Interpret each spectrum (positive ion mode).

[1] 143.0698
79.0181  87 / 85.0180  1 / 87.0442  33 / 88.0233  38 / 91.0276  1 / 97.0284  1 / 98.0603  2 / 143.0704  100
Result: The ion is C7H11O3+. May be an in-source fragment. It comes off at 247 s.
Peak formulas, by exact mass: 143.0704 precursor | 87.0442 C4H7O2+ (loss of C3H4O) | 79.0181 C5H3O+ (loss of C2H8O2)

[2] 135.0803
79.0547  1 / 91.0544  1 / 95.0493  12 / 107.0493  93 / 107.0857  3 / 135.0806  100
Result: The ion is C9H11O+. Likely class: Phenol ethers. It comes off at 247 s.
Peak formulas, by exact mass: 135.0806 precursor | 107.0493 C7H7O+ (loss of C2H4) | 95.0493 C6H7O+ (loss of C3H4)

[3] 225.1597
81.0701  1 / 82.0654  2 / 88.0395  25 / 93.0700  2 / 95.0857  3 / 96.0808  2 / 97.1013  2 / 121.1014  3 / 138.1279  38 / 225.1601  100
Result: The ion is C12H21N2O2+. It comes off at 248 s.
Peak formulas, by exact mass: 225.1601 precursor | 138.1279 C9H16N+ (loss of C3H5NO2) | 121.1014 C9H13+ (loss of C3H8N2O2) | 97.1013 C7H13+ (loss of C5H8N2O2) | 96.0808 C6H10N+ (loss of C6H11NO2) | 95.0857 C7H11+ (loss of C5H10N2O2) | 93.0700 C7H9+ (loss of C5H12N2O2) | 88.0395 C3H6NO2+ (loss of C9H15N) | 82.0654 C5H8N+ (loss of C7H13NO2)

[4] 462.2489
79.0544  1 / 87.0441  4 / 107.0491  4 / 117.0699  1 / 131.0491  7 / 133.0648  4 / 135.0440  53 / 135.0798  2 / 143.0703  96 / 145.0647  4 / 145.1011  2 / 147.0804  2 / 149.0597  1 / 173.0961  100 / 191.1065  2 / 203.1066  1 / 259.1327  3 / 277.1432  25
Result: C25H36NO7+; most likely C25H32O7 as [M+NH4]+. No structure assigned. Likely class: Benzene and substituted derivatives. It comes off at 257 s.
Peak formulas, by exact mass: 277.1432 C16H21O4+ (loss of C9H15NO3) | 173.0961 C12H13O+ | 145.0647 C10H9O+ | 143.0703 C7H11O3+ | 135.0440 C8H7O2+ | 131.0491 C9H7O+ | 87.0441 C4H7O2+
Candidates for C25H32O7 [M+NH4]+, with the chance of each: C=C(C)C(=O)OCC(O)COc1ccc(C(C)(C)c2ccc(OCC(O)CO)cc2)cc1 (in silico): 22% | other: 78%

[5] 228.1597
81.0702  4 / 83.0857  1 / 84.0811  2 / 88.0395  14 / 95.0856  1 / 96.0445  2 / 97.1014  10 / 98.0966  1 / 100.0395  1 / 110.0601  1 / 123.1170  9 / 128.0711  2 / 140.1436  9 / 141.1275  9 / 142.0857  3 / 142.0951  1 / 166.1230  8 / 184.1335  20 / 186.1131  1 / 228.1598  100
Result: The ion is C12H22NO3+. It comes off at 260 s.
Peak formulas, by exact mass: 228.1598 precursor | 186.1131 C9H16NO3+ (loss of C3H6) | 184.1335 C10H18NO2+ (loss of C2H4O) | 166.1230 C10H16NO+ (loss of C2H6O2) | 142.0857 C7H12NO2+ (loss of C5H10O) | 141.1275 C9H17O+ (loss of C3H5NO2) | 140.1436 C9H18N+ (loss of C3H4O3) | 128.0711 C6H10NO2+ (loss of C6H12O) | 123.1170 C9H15+ (loss of C3H7NO3) | 110.0601 C6H8NO+ (loss of C6H14O2) | 100.0395 C4H6NO2+ (loss of C8H16O) | 98.0966 C6H12N+ (loss of C6H10O3) | 97.1014 C7H13+ (loss of C5H9NO3) | 96.0445 C5H6NO+ (loss of C7H16O2) | 95.0856 C7H11+ (loss of C5H11NO3) | 88.0395 C3H6NO2+ (loss of C9H16O) | 84.0811 C5H10N+ (loss of C7H12O3) | 83.0857 C6H11+ (loss of C6H11NO3) | 81.0702 C6H9+ (loss of C6H13NO3)

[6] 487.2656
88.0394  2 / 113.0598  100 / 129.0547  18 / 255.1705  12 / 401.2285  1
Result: The ion is C23H39N2O9+. Likely class: Carboxylic acids and derivatives. It comes off at 267 s.
Peak formulas, by exact mass: 255.1705 C13H23N2O3+ | 129.0547 C6H9O3+ | 113.0598 C6H9O2+

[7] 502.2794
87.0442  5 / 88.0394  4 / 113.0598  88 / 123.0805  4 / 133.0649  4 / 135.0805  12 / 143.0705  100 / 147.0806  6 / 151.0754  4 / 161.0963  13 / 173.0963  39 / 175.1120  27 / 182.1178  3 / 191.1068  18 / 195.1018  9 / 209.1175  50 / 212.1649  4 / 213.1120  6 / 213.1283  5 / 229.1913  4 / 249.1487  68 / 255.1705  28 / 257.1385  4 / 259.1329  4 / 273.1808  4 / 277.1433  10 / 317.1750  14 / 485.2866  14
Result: C28H40NO7+; most likely C28H36O7 as [M+NH4]+. No structure assigned. Likely class: Benzene and substituted derivatives. It comes off at 270 s.
Peak formulas, by exact mass: 317.1750 C19H25O4+ (loss of C9H15NO3) | 277.1433 C16H21O4+ | 257.1385 C13H21O5+ | 249.1487 C15H21O3+ | 213.1283 C15H17O+ | 213.1120 C11H17O4+ | 209.1175 C12H17O3+ | 195.1018 C11H15O3+ | 191.1068 C12H15O2+ | 175.1120 C12H15O+ | 173.0963 C12H13O+ | 161.0963 C11H13O+ | 151.0754 C9H11O2+ | 147.0806 C10H11O+ | 143.0705 C7H11O3+ | 135.0805 C9H11O+ | 113.0598 C6H9O2+ | 87.0442 C4H7O2+

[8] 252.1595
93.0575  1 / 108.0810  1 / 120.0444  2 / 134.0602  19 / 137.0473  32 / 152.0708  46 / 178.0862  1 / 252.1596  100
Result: C14H22NO3+; most likely C14H21NO3 as [M+H]+. No structure assigned. It comes off at 270 s.
Peak formulas, by exact mass: 252.1596 precursor | 152.0708 C8H10NO2+ (loss of C6H12O) | 137.0473 C7H7NO2+• | 134.0602 C8H8NO+ (loss of C6H14O2)
Candidates for C14H21NO3 [M+H]+, with the chance of each: 2-butoxyethyl 4-(methylamino)benzoate, CCCCOCCOC(=O)c1ccc(NC)cc1: 45% | 2-(2-methylpropoxy)ethyl 4-(methylamino)benzoate, CNc1ccc(C(=O)OCCOCC(C)C)cc1: 7% | 2-[(2-methylpropan-2-yl)oxy]ethyl 4-(methylamino)benzoate, CNc1ccc(C(=O)OCCOC(C)(C)C)cc1: 4% | other: 44%

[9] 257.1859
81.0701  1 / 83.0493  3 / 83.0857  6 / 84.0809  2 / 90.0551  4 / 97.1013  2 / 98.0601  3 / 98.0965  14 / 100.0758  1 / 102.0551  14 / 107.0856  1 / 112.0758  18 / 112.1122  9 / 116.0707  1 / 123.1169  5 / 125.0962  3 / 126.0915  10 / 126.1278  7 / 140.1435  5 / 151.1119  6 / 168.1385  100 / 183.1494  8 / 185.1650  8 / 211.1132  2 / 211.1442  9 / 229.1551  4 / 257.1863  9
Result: C13H25N2O3+; most likely C13H24N2O3 as [M+H]+. No structure assigned. It comes off at 271 s.
Peak formulas, by exact mass: 257.1863 precursor | 211.1442 C11H19N2O2+ (loss of C2H6O) | 185.1650 C10H21N2O+ (loss of C3H4O2) | 183.1494 C10H19N2O+ (loss of C3H6O2) | 168.1385 C10H18NO+ (loss of C3H7NO2) | 151.1119 C10H15O+ (loss of C3H10N2O2) | 140.1435 C9H18N+ (loss of C4H7NO3) | 126.1278 C8H16N+ (loss of C5H9NO3) | 126.0915 C7H12NO+ (loss of C6H13NO2) | 123.1169 C9H15+ (loss of C4H10N2O3) | 112.1122 C7H14N+ (loss of C6H11NO3) | 112.0758 C6H10NO+ (loss of C7H15NO2) | 102.0551 C4H8NO2+ (loss of C9H17NO) | 98.0965 C6H12N+ (loss of C7H13NO3) | 90.0551 C3H8NO2+ (loss of C10H17NO) | 83.0857 C6H11+ (loss of C7H14N2O3)

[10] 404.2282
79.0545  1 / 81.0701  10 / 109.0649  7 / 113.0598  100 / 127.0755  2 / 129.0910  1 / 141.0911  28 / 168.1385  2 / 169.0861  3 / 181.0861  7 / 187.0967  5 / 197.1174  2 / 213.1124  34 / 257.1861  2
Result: C19H34NO8+; most likely C19H30O8 as [M+NH4]+. No structure assigned. It comes off at 271 s.
Peak formulas, by exact mass: 213.1124 C11H17O4+ (loss of C8H17NO4) | 187.0967 C9H15O4+ | 181.0861 C10H13O3+ | 141.0911 C8H13O2+ | 113.0598 C6H9O2+ | 109.0649 C7H9O+ | 81.0701 C6H9+

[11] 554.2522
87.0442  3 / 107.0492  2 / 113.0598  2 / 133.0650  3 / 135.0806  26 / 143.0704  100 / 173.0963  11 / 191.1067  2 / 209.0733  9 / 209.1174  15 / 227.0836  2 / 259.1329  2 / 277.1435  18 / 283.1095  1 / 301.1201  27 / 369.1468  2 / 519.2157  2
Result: C28H41ClNO8+; most likely C28H37ClO8 as [M+NH4]+. No structure assigned. Likely class: Benzene and substituted derivatives. It comes off at 273 s.
Peak formulas, by exact mass: 301.1201 C15H22ClO4+ | 277.1435 C16H21O4+ | 209.1174 C12H17O3+ | 209.0733 C12H14ClO+ | 173.0963 C12H13O+ | 143.0704 C7H11O3+ | 135.0806 C9H11O+

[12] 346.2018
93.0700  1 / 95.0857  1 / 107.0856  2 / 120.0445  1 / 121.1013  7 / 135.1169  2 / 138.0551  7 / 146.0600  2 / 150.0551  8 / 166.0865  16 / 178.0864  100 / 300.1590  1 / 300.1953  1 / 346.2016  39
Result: The ion is C20H28NO4+. Likely class: Benzene and substituted derivatives. It comes off at 290 s.
Peak formulas, by exact mass: 346.2016 precursor | 178.0864 C10H12NO2+ (loss of C10H16O2) | 166.0865 C9H12NO2+ (loss of C11H16O2) | 150.0551 C8H8NO2+ (loss of C12H20O2) | 138.0551 C7H8NO2+ | 121.1013 C9H13+

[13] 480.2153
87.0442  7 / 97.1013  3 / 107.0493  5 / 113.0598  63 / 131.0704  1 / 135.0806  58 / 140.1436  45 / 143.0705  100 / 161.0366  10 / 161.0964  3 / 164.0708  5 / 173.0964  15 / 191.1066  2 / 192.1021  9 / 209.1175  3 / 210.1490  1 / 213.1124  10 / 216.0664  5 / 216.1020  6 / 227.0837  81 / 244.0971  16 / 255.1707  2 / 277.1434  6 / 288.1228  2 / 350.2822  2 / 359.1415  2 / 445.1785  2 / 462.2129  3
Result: The ion is C25H35ClNO6+. It comes off at 292 s.
Peak formulas, by exact mass: 277.1434 C16H21O4+ | 244.0971 C14H14NO3+ | 227.0837 C12H16ClO2+ | 216.1020 C13H14NO2+ | 216.0664 C12H10NO3+ | 213.1124 C11H17O4+ | 192.1021 C11H14NO2+ | 173.0964 C12H13O+ | 164.0708 C9H10NO2+ | 161.0366 C7H10ClO2+ | 143.0705 C7H11O3+ | 135.0806 C9H11O+ | 113.0598 C6H9O2+ | 107.0493 C7H7O+ | 87.0442 C4H7O2+

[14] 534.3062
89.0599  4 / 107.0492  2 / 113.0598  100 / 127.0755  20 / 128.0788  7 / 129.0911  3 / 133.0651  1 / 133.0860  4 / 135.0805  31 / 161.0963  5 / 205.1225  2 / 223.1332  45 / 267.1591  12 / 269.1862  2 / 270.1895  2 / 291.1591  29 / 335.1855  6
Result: C29H44NO8+; most likely C29H40O8 as [M+NH4]+. No structure assigned. Likely class: Benzene and substituted derivatives. It comes off at 294 s.
Peak formulas, by exact mass: 335.1855 C19H27O5+ (loss of C10H17NO3) | 291.1591 C17H23O4+ | 267.1591 C15H23O4+ | 223.1332 C13H19O3+ | 161.0963 C11H13O+ | 135.0805 C9H11O+ | 127.0755 C7H11O2+ | 113.0598 C6H9O2+
Candidates for C29H40O8 [M+NH4]+, with the chance of each: C=C(C)C(=O)OCCOCCOc1ccc(C(C)(C)c2ccc(OCCOCCOCCO)cc2)cc1 (in silico): 21% | other: 79%

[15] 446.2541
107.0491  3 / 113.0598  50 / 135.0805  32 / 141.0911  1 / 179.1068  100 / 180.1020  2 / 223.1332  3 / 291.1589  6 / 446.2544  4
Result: C25H36NO6+; most likely C25H32O6 as [M+NH4]+. No structure assigned. Likely class: Benzene and substituted derivatives. It comes off at 296 s.
Peak formulas, by exact mass: 446.2544 precursor | 291.1589 C17H23O4+ (loss of C8H13NO2) | 179.1068 C11H15O2+ | 135.0805 C9H11O+ | 113.0598 C6H9O2+
Candidates for C25H32O6 [M+NH4]+, with the chance of each: C=C(C)C(=O)OCCOCCOc1ccc(C(C)(C)c2ccc(OCCO)cc2)cc1: 46% | other: 54%

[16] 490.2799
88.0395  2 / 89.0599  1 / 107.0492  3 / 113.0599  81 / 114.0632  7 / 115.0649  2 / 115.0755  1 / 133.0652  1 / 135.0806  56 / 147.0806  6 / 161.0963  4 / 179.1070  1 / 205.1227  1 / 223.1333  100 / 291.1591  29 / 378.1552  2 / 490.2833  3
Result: C27H40NO7+; most likely C27H36O7 as [M+NH4]+. No structure assigned. Likely class: Benzene and substituted derivatives. It comes off at 296 s.
Peak formulas, by exact mass: 490.2833 precursor | 291.1591 C17H23O4+ (loss of C10H17NO3) | 223.1333 C13H19O3+ | 147.0806 C10H11O+ | 135.0806 C9H11O+ | 113.0599 C6H9O2+

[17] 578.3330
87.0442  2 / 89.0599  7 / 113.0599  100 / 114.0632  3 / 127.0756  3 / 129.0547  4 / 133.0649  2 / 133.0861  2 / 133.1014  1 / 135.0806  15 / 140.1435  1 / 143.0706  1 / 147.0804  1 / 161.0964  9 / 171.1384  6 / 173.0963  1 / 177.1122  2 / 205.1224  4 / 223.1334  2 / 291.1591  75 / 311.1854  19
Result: C31H48NO9+; most likely C31H44O9 as [M+NH4]+. No structure assigned. Likely class: Benzene and substituted derivatives. It comes off at 297 s.
Peak formulas, by exact mass: 311.1854 C17H27O5+ | 291.1591 C17H23O4+ | 205.1224 C13H17O2+ | 171.1384 C10H19O2+ | 161.0964 C11H13O+ | 135.0806 C9H11O+ | 129.0547 C6H9O3+ | 113.0599 C6H9O2+
Candidates for C31H44O9 [M+NH4]+, with the chance of each: C=C(C)C(=O)OCCOCCOc1ccc(C(C)(C)c2ccc(OCCOCCOCCOCCO)cc2)cc1 (in silico): 19% | other: 81%

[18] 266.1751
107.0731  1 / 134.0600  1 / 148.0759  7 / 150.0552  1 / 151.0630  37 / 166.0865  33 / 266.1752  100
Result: C15H24NO3+; most likely C15H23NO3 as [M+H]+. No structure assigned. Likely class: Benzene and substituted derivatives. It comes off at 300 s.
Peak formulas, by exact mass: 266.1752 precursor | 166.0865 C9H12NO2+ (loss of C6H12O) | 151.0630 C8H9NO2+• | 148.0759 C9H10NO+ (loss of C6H14O2)
Candidates for C15H23NO3 [M+H]+, with the chance of each: 2-butoxyethyl 4-(dimethylamino)benzoate, CCCCOCCOC(=O)c1ccc(N(C)C)cc1: 46% | 6-hydroxyhexyl 4-(dimethylamino)benzoate, CN(C)c1ccc(C(=O)OCCCCCCO)cc1: 23% | other: 31%

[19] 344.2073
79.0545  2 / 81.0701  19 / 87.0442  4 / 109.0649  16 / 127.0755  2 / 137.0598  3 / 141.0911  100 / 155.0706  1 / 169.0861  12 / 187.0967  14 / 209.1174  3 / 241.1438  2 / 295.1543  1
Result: Tentative composition C17H30NO6+. It comes off at 300 s.
Peak formulas, by exact mass: 187.0967 C9H15O4+ (loss of C8H15NO2) | 169.0861 C9H13O3+ (loss of C8H17NO3) | 141.0911 C8H13O2+ | 109.0649 C7H9O+ | 81.0701 C6H9+

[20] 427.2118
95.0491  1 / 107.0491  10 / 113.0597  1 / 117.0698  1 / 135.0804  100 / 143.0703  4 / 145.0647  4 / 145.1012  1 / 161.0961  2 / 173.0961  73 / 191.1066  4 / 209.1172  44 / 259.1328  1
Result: The ion is C25H31O6+. Likely class: Benzene and substituted derivatives. It comes off at 303 s.
Peak formulas, by exact mass: 209.1172 C12H17O3+ | 173.0961 C12H13O+ | 143.0703 C7H11O3+ | 135.0804 C9H11O+ | 107.0491 C7H7O+

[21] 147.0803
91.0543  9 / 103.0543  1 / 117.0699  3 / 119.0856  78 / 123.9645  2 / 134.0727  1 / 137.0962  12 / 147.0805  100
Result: The ion is C10H11O+. It comes off at 313 s.
Peak formulas, by exact mass: 147.0805 precursor | 119.0856 C9H11+ (loss of CO) | 117.0699 C9H9+ (loss of CH2O) | 91.0543 C7H7+ (loss of C3H4O)

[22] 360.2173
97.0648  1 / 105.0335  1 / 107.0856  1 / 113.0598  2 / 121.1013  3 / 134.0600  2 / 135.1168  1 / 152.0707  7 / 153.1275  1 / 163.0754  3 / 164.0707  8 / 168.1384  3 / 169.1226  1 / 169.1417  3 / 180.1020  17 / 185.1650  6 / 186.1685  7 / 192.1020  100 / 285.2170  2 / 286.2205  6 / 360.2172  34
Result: The ion is C21H30NO4+. It comes off at 322 s.
Peak formulas, by exact mass: 360.2172 precursor | 192.1020 C11H14NO2+ (loss of C10H16O2) | 180.1020 C10H14NO2+ (loss of C11H16O2) | 164.0707 C9H10NO2+ (loss of C12H20O2) | 152.0707 C8H10NO2+

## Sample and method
Sample origin: Homo sapiens
Mass spectrometer: Q Exactive
Preparation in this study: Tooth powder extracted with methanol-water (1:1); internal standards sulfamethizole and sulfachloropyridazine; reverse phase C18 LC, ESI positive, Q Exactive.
Clinical group: no disease reported
Material: tooth powder
Extract: methanol-water (1:1)
Method: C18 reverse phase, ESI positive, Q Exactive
Title: phase2 1000 teeth
